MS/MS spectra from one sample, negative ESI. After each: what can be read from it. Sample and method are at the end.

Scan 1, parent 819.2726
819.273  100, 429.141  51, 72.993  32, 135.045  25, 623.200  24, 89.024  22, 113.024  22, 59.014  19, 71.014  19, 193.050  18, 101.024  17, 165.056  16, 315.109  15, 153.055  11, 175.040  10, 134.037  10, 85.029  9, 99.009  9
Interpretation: Ion C39H47O19-, likely [M-H]- of C39H48O19; structure open. Estimated probability 0.99. CE 27.5.
Annotated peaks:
  m/z 819.273 precursor
  m/z 623.200 C29H35O15-
  m/z 429.141 C19H25O11-
  m/z 315.109 C14H19O8-
  m/z 193.050 C10H9O4-
  m/z 175.040 C10H7O3-
  m/z 165.056 C9H9O3-
  m/z 153.055 C8H9O3-
  m/z 135.045 C8H7O2-
  m/z 134.037 C8H6O2-•
  m/z 113.024 C5H5O3-
  m/z 101.024 C4H5O3-
  m/z 99.009 C4H3O3-
  m/z 89.024 C3H5O3-
  m/z 85.029 C4H5O2-
  m/z 72.993 C2HO3-
  m/z 71.014 C3H3O2-
  m/z 59.014 C2H3O2-

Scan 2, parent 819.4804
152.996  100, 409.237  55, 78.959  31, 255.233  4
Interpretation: Unassigned. CE 27.5.

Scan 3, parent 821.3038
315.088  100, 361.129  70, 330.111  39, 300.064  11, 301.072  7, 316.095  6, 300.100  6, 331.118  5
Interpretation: Unassigned. CE 27.5.

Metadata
Organism listed for the study: Coptis chinensis
Instrument: Q Exactive
Title: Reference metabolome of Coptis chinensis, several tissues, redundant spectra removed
